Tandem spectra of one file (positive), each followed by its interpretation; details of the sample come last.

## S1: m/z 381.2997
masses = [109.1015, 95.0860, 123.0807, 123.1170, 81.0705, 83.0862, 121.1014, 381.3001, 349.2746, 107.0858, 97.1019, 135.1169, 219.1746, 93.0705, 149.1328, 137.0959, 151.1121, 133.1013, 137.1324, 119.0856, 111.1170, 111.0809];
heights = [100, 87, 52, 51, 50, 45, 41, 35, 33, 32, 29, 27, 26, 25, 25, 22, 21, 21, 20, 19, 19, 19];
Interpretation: The ion is C23H41O4+. (p = 1.00). RT = 11.1 min.
Annotated peaks: 381.3001 C23H41O4+ precursor | 349.2746 C22H37O3+ (loss of CH4O) | 219.1746 C15H23O+ | 151.1121 C10H15O+ | 149.1328 C11H17+ | 137.1324 C10H17+ | 123.1170 C9H15+ | 119.0856 C9H11+ | 111.1170 C8H15+ | 111.0809 C7H11O+ | 109.1015 C8H13+ | 107.0858 C8H11+ | 97.1019 C7H13+ | 95.0860 C7H11+ | 93.0705 C7H9+ | 83.0862 C6H11+ | 81.0705 C6H9+

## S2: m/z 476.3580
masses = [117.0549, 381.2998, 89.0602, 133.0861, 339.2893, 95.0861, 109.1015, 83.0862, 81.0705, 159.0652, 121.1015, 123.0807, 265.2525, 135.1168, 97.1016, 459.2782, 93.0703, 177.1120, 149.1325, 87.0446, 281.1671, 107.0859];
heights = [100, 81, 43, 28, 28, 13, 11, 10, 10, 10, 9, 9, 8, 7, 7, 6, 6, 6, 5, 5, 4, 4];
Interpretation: Ion C25H50NO7+, likely [M+NH4]+ of C25H46O7; structure open. (p = 0.95). RT = 11.1 min.
Candidates for C25H46O7 [M+NH4]+, with the chance of each: CCCCCCCCCCCCCCCC(CC(=O)OC(CO)COC(C)=O)OC(C)=O (0.09) | something else (0.91)
Annotated peaks: 381.2998 C23H41O4+ (loss of C2H9NO3) | 339.2893 C21H39O3+ | 265.2525 C18H33O+ | 159.0652 C7H11O4+ | 149.1325 C11H17+ | 117.0549 C5H9O3+ | 109.1015 C8H13+ | 97.1016 C7H13+ | 95.0861 C7H11+ | 93.0703 C7H9+ | 87.0446 C4H7O2+ | 83.0862 C6H11+ | 81.0705 C6H9+

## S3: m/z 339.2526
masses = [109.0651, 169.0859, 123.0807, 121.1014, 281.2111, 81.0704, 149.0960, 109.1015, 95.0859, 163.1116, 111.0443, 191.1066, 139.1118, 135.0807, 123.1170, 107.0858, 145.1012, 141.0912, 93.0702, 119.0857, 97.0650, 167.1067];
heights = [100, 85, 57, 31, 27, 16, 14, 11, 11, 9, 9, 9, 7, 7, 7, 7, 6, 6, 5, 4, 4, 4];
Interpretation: The ion is C20H35O4+. (p = 0.99). RT = 11.1 min.
Annotated peaks: 281.2111 C17H29O3+ (loss of C3H6O) | 169.0859 C9H13O3+ | 163.1116 C11H15O+ | 149.0960 C10H13O+ | 141.0912 C8H13O2+ | 139.1118 C9H15O+ | 123.1170 C9H15+ | 119.0857 C9H11+ | 111.0443 C6H7O2+ | 109.1015 C8H13+ | 109.0651 C7H9O+ | 107.0858 C8H11+ | 95.0859 C7H11+ | 93.0702 C7H9+ | 81.0704 C6H9+

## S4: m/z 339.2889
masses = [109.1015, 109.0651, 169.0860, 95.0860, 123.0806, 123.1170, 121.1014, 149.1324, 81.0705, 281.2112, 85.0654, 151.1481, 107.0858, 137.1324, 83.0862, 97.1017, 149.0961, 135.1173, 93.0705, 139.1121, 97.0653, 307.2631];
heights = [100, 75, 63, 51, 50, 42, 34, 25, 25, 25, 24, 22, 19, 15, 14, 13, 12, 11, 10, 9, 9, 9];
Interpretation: Level 3: related to FA 20:2, with +CH2O (+30.0106 Da). Formula C21H38O3, [M+H]+. The scaffold is a hypothesis. May be an in-source fragment of S2. RT = 11.1 min.
Annotated peaks: 151.1481 C11H19+ | 149.1324 C11H17+ | 149.0961 C10H13O+ | 139.1121 C9H15O+ | 137.1324 C10H17+ | 123.1170 C9H15+ | 109.1015 C8H13+ | 109.0651 C7H9O+ | 107.0858 C8H11+ | 97.1017 C7H13+ | 97.0653 C6H9O+ | 95.0860 C7H11+ | 93.0705 C7H9+ | 85.0654 C5H9O+ | 83.0862 C6H11+ | 81.0705 C6H9+

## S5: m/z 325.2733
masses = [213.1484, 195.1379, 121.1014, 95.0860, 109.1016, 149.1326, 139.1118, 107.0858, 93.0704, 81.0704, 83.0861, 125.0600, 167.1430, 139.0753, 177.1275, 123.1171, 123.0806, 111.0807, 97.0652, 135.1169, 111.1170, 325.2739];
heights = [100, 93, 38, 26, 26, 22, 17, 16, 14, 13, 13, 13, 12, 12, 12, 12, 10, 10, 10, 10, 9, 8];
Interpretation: The ion is C20H37O3+. (p = 1.00). RT = 11.1 min.
Annotated peaks: 325.2739 C20H37O3+ precursor | 213.1484 C12H21O3+ | 195.1379 C12H19O2+ | 177.1275 C12H17O+ | 167.1430 C11H19O+ | 149.1326 C11H17+ | 139.1118 C9H15O+ | 139.0753 C8H11O2+ | 125.0600 C7H9O2+ | 123.1171 C9H15+ | 111.1170 C8H15+ | 111.0807 C7H11O+ | 109.1016 C8H13+ | 107.0858 C8H11+ | 97.0652 C6H9O+ | 95.0860 C7H11+ | 93.0704 C7H9+ | 83.0861 C6H11+ | 81.0704 C6H9+

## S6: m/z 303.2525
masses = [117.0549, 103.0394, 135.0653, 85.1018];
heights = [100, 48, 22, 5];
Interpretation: Ion C17H35O4+, likely [M+H]+ of C17H34O4; structure open. (p = 0.97). RT = 11.1 min.
Annotated peaks: 117.0549 C5H9O3+ | 103.0394 C4H7O3+ | 85.1018 C6H13+

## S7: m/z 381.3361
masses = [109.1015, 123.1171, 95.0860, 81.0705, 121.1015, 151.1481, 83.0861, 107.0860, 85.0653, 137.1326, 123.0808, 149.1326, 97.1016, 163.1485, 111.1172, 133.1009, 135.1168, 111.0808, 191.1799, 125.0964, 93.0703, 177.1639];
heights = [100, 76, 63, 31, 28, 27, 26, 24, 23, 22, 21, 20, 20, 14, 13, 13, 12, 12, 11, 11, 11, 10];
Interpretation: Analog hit: FA 18:2;O | [M+H]+ | delta +84.0939 | +C6H12. Formula C24H44O3, [M+H]+. The scaffold is a hypothesis. RT = 11.2 min.
Annotated peaks: 191.1799 C14H23+ | 177.1639 C13H21+ | 163.1485 C12H19+ | 151.1481 C11H19+ | 149.1326 C11H17+ | 137.1326 C10H17+ | 125.0964 C8H13O+ | 123.1171 C9H15+ | 111.1172 C8H15+ | 111.0808 C7H11O+ | 109.1015 C8H13+ | 107.0860 C8H11+ | 97.1016 C7H13+ | 95.0860 C7H11+ | 93.0703 C7H9+ | 85.0653 C5H9O+ | 83.0861 C6H11+ | 81.0705 C6H9+

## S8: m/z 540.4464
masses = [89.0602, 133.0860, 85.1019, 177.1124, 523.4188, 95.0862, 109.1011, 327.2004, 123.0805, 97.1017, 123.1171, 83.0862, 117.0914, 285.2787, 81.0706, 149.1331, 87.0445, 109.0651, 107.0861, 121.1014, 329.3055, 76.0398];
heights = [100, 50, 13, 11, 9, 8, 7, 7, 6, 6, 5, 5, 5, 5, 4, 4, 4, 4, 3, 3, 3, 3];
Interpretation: Ion C28H62NO8+, likely [M+NH4]+ of C28H58O8; structure open. Likely class: Organooxygen compounds. (p = 0.94). RT = 11.2 min.
Candidates for C28H58O8 [M+NH4]+, with the chance of each: CCCCCCCCCCCCCCOCCOCCOCCOCCOCCOCCOCCO (0.52) | something else (0.48)
Annotated peaks: 285.2787 C18H37O2+ | 123.1171 C9H15+ | 117.0914 C6H13O2+ | 109.1011 C8H13+ | 97.1017 C7H13+ | 95.0862 C7H11+ | 85.1019 C6H13+ | 83.0862 C6H11+ | 81.0706 C6H9+

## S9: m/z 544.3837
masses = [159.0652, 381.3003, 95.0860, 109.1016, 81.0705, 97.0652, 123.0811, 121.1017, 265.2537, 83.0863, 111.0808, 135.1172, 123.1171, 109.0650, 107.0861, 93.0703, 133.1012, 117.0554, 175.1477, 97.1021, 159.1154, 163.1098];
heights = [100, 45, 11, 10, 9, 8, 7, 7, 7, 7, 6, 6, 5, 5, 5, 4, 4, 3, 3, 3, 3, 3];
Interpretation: Ion C29H54NO8+, likely [M+NH4]+ of C29H50O8; structure open. (p = 0.97). RT = 11.3 min.
Annotated peaks: 381.3003 C23H41O4+ | 265.2537 C18H33O+ | 159.0652 C7H11O4+ | 123.1171 C9H15+ | 111.0808 C7H11O+ | 109.1016 C8H13+ | 109.0650 C7H9O+ | 107.0861 C8H11+ | 97.0652 C6H9O+ | 95.0860 C7H11+ | 93.0703 C7H9+ | 83.0863 C6H11+ | 81.0705 C6H9+

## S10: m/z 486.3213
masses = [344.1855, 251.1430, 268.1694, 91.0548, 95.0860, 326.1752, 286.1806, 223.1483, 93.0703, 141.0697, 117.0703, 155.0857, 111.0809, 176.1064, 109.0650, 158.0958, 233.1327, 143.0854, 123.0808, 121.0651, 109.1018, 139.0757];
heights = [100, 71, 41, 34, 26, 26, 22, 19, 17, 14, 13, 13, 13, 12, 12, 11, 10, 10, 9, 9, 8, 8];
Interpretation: The ion is C29H44NO5+. (p = 0.96). RT = 11.3 min.
Annotated peaks: 344.1855 C20H26NO4+ | 326.1752 C20H24NO3+ | 286.1806 C18H24NO2+ | 268.1694 C18H22NO+ | 251.1430 C18H19O+ | 233.1327 C18H17+ | 223.1483 C17H19+ | 176.1064 C11H14NO+ | 155.0857 C12H11+ | 143.0854 C11H11+ | 141.0697 C11H9+ | 139.0757 C8H11O2+ | 121.0651 C8H9O+ | 117.0703 C9H9+ | 111.0809 C7H11O+ | 109.1018 C8H13+ | 109.0650 C7H9O+ | 95.0860 C7H11+ | 93.0703 C7H9+ | 91.0548 C7H7+

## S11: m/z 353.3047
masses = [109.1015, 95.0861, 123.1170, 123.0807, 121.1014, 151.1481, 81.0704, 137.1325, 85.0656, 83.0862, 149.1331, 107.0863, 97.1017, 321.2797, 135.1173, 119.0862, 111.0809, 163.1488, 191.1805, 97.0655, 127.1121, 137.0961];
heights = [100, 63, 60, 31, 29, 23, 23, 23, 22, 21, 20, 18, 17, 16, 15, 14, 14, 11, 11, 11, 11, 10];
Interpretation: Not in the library, but it fragments like FA 20:2 offset by +44.0262 = +C2H4O. Likely C22H40O3, observed as [M+H]+. The formula is firmer than the structure. RT = 11.3 min.
Annotated peaks: 191.1805 C14H23+ | 163.1488 C12H19+ | 151.1481 C11H19+ | 149.1331 C11H17+ | 137.1325 C10H17+ | 127.1121 C8H15O+ | 123.1170 C9H15+ | 119.0862 C9H11+ | 111.0809 C7H11O+ | 109.1015 C8H13+ | 107.0863 C8H11+ | 97.1017 C7H13+ | 97.0655 C6H9O+ | 95.0861 C7H11+ | 85.0656 C5H9O+ | 83.0862 C6H11+ | 81.0704 C6H9+

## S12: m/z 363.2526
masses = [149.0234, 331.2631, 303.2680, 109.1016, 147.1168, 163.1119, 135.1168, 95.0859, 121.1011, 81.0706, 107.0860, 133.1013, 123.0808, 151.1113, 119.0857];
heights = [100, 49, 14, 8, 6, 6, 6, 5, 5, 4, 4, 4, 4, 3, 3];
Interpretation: The ion is C22H35O4+. (p = 0.99). RT = 11.3 min.
Annotated peaks: 163.1119 C11H15O+ | 149.0234 C8H5O3+ | 147.1168 C11H15+ | 109.1016 C8H13+ | 107.0860 C8H11+ | 95.0859 C7H11+ | 81.0706 C6H9+

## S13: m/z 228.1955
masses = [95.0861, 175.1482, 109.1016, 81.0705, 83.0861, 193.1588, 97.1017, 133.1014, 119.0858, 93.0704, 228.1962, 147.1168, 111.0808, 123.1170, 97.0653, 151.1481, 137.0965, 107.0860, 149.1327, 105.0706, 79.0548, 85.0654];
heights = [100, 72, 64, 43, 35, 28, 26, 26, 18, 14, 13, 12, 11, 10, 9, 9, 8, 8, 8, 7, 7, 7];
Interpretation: The ion is C13H26NO2+. Likely class: Fatty Acyls. (p = 1.00). RT = 11.3 min.
Annotated peaks: 228.1962 C13H26NO2+ precursor | 193.1588 C13H21O+ (loss of H2O + NH3) | 175.1482 C13H19+ (loss of 2 H2O + NH3) | 151.1481 C11H19+ (loss of C2H7NO2) | 149.1327 C11H17+ (loss of C2H9NO2) | 147.1168 C11H15+ (loss of C2H11NO2) | 123.1170 C9H15+ | 119.0858 C9H11+ | 111.0808 C7H11O+ | 109.1016 C8H13+ | 107.0860 C8H11+ | 105.0706 C8H9+ | 97.1017 C7H13+ | 97.0653 C6H9O+ | 95.0861 C7H11+ | 93.0704 C7H9+ | 85.0654 C5H9O+ | 83.0861 C6H11+ | 81.0705 C6H9+ | 79.0548 C6H7+

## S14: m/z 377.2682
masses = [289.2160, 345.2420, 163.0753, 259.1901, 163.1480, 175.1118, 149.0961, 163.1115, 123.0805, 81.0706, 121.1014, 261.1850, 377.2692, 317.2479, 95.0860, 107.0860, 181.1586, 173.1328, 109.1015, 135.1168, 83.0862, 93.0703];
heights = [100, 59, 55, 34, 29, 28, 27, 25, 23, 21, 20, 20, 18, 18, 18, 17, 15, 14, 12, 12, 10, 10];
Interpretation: Ion C23H37O4+, likely [M+H]+ of C23H36O4; structure open. (p = 0.96). RT = 11.4 min.
Annotated peaks: 377.2692 C23H37O4+ precursor | 317.2479 C21H33O2+ (loss of C2H4O2) | 289.2160 C19H29O2+ (loss of C4H8O2) | 261.1850 C17H25O2+ | 259.1901 C14H27O4+ | 181.1586 C12H21O+ | 175.1118 C12H15O+ | 173.1328 C13H17+ | 163.1480 C12H19+ | 163.1115 C11H15O+ | 163.0753 C10H11O2+ | 149.0961 C10H13O+ | 109.1015 C8H13+ | 107.0860 C8H11+ | 95.0860 C7H11+ | 93.0703 C7H9+ | 83.0862 C6H11+ | 81.0706 C6H9+

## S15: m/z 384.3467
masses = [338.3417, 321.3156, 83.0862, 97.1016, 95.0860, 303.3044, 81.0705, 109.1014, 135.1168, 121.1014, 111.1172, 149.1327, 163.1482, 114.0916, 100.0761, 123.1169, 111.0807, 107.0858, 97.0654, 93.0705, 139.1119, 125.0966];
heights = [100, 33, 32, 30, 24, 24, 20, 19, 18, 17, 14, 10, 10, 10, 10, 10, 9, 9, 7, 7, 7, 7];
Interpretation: Ion C23H46NO3+, likely [M+H]+ of C23H45NO3; structure open. (p = 0.98). RT = 11.4 min.
Candidates for C23H45NO3 [M+H]+, with the chance of each: 23-amino-23-oxotricosanoic acid, NC(=O)CCCCCCCCCCCCCCCCCCCCCC(=O)O (0.14) | something else (0.86)
Annotated peaks: 338.3417 C22H44NO+ (loss of CH2O2) | 321.3156 C22H41O+ (loss of CH5NO2) | 303.3044 C22H39+ (loss of CH7NO3) | 163.1482 C12H19+ | 149.1327 C11H17+ | 139.1119 C9H15O+ | 125.0966 C8H13O+ | 123.1169 C9H15+ | 114.0916 C6H12NO+ | 111.1172 C8H15+ | 111.0807 C7H11O+ | 109.1014 C8H13+ | 107.0858 C8H11+ | 100.0761 C5H10NO+ | 97.1016 C7H13+ | 97.0654 C6H9O+ | 95.0860 C7H11+ | 93.0705 C7H9+ | 83.0862 C6H11+ | 81.0705 C6H9+

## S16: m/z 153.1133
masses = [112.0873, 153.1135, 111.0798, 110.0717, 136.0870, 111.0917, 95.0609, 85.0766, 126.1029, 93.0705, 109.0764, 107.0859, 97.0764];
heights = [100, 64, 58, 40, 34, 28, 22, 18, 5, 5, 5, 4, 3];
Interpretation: The ion is C7H13N4+. (p = 1.00). RT = 11.6 min.
Annotated peaks: 153.1135 C7H13N4+ precursor | 136.0870 C7H10N3+ (loss of NH3) | 126.1029 C6H12N3+ (loss of HCN) | 112.0873 C5H10N3+ (loss of C2H3N) | 111.0917 C6H11N2+ (loss of CH2N2) | 110.0717 C5H8N3+ (loss of C2H5N) | 109.0764 C6H9N2+ (loss of CH4N2) | 95.0609 C5H7N2+ (loss of C2H6N2) | 85.0766 C4H9N2+ (loss of C3H4N2)

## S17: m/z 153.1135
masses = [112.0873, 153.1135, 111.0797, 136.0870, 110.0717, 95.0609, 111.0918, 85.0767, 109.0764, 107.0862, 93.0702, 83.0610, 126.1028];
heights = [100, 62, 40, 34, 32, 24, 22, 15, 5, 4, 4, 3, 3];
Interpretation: The ion is C7H13N4+. (p = 1.00). RT = 12.1 min.
Annotated peaks: 153.1135 C7H13N4+ precursor | 136.0870 C7H10N3+ (loss of NH3) | 112.0873 C5H10N3+ (loss of C2H3N) | 111.0918 C6H11N2+ (loss of CH2N2) | 110.0717 C5H8N3+ (loss of C2H5N) | 109.0764 C6H9N2+ (loss of CH4N2) | 95.0609 C5H7N2+ (loss of C2H6N2) | 85.0767 C4H9N2+ (loss of C3H4N2)

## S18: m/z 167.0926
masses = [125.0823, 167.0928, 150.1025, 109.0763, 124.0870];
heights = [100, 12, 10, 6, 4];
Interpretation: Ion C7H11N4O+, likely [M+H]+ of C7H10N4O; structure open. Likely class: Organonitrogen compounds. (p = 0.94). RT = 12.6 min.
Candidates for C7H10N4O [M+H]+, with the chance of each: CC(=O)Nc1nc(C)nc(C)n1 (in silico) (0.06) | CC(=O)Nc1nnc(C)c(C)n1 (in silico) (0.05) | N-[6-(methylamino)pyrimidin-4-yl]acetamide, CNc1cc(NC(C)=O)ncn1 (0.04) | something else (0.85)
Annotated peaks: 167.0928 C7H11N4O+ precursor | 125.0823 C5H9N4+ (loss of C2H2O) | 109.0763 C6H9N2+ (loss of CH2N2O)

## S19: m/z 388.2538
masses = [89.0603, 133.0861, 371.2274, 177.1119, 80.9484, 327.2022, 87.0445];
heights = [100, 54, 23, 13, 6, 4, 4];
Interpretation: Octaethylene glycol, OCCOCCOCCOCCOCCOCCOCCOCCO or a close isomer (C16H34O9, [M+NH4]+). Likely class: Organooxygen compounds. (p = 0.92). RT = 13.2 min.
Candidates for C16H34O9 [M+NH4]+, with the chance of each: Octaethylene glycol, OCCOCCOCCOCCOCCOCCOCCOCCO (0.45) | something else (0.55)
Annotated peaks: 371.2274 C16H35O9+ (loss of NH3) | 327.2022 C14H31O8+ (loss of C2H7NO) | 177.1119 C8H17O4+ | 89.0603 C4H9O2+

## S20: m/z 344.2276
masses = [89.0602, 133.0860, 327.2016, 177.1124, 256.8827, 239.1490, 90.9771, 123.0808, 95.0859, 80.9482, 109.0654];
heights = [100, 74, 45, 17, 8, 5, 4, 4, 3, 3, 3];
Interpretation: heptaethylene glycol, OCCOCCOCCOCCOCCOCCOCCO or a close isomer (C14H30O8, [M+NH4]+). Likely class: Organooxygen compounds. (p = 0.96). RT = 13.4 min.
Candidates for C14H30O8 [M+NH4]+, with the chance of each: heptaethylene glycol, OCCOCCOCCOCCOCCOCCOCCO (0.47) | something else (0.53)
Annotated peaks: 327.2016 C14H31O8+ (loss of NH3) | 239.1490 C10H23O6+ | 177.1124 C8H17O4+ | 89.0602 C4H9O2+

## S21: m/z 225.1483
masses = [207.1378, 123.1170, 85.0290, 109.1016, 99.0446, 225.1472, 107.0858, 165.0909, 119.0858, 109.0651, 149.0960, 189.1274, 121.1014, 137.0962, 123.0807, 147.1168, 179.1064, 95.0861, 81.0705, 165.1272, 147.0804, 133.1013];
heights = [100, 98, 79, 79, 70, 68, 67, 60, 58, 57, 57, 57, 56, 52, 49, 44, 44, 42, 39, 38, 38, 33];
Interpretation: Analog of 7-methylidene-10-oxo-4-propan-2-ylundec-5-enoic acid (C=C(C=CC(CCC(=O)O)C(C)C)CCC(C)=O); mass difference -28.0313, -C2H4. Ion C13H21O3+, neutral C13H20O3. The link is tentative. RT = 14.0 min.
Annotated peaks: 225.1472 C13H21O3+ precursor | 207.1378 C13H19O2+ (loss of H2O) | 189.1274 C13H17O+ (loss of 2 H2O) | 179.1064 C11H15O2+ (loss of C2H6O) | 165.1272 C11H17O+ (loss of C2H4O2) | 165.0909 C10H13O2+ (loss of C3H8O) | 149.0960 C10H13O+ (loss of C3H8O2) | 147.1168 C11H15+ (loss of C2H6O3) | 147.0804 C10H11O+ (loss of C3H10O2) | 119.0858 C9H11+ | 109.1016 C8H13+ | 109.0651 C7H9O+ | 107.0858 C8H11+ | 99.0446 C5H7O2+ | 95.0861 C7H11+ | 81.0705 C6H9+

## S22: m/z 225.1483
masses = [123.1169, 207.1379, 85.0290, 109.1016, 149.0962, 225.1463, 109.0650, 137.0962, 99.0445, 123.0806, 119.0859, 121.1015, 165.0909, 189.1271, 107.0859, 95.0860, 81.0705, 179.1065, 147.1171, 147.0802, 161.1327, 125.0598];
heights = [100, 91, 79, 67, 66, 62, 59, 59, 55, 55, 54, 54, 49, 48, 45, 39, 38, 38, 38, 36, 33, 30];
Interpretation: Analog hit: 7-methylidene-10-oxo-4-propan-2-ylundec-5-enoic acid | C=C(C=CC(CCC(=O)O)C(C)C)CCC(C)=O | [M+H]+ | delta -28.0313 | -C2H4. That gives C13H20O3 ([M+H]+). The link is tentative. RT = 14.6 min.
Annotated peaks: 207.1379 C13H19O2+ (loss of H2O) | 189.1271 C13H17O+ (loss of 2 H2O) | 179.1065 C11H15O2+ (loss of C2H6O) | 165.0909 C10H13O2+ (loss of C3H8O) | 161.1327 C12H17+ (loss of CH2O2 + H2O) | 149.0962 C10H13O+ (loss of C3H8O2) | 147.1171 C11H15+ (loss of C2H6O3) | 147.0802 C10H11O+ (loss of C3H10O2) | 125.0598 C7H9O2+ | 119.0859 C9H11+ | 109.1016 C8H13+ | 109.0650 C7H9O+ | 107.0859 C8H11+ | 99.0445 C5H7O2+ | 95.0860 C7H11+ | 81.0705 C6H9+

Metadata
Source given for the study: environmental samples
Acquired on: Q Exactive
Extract: PPL solid-phase extraction
Material: seawater dissolved organic matter
Project: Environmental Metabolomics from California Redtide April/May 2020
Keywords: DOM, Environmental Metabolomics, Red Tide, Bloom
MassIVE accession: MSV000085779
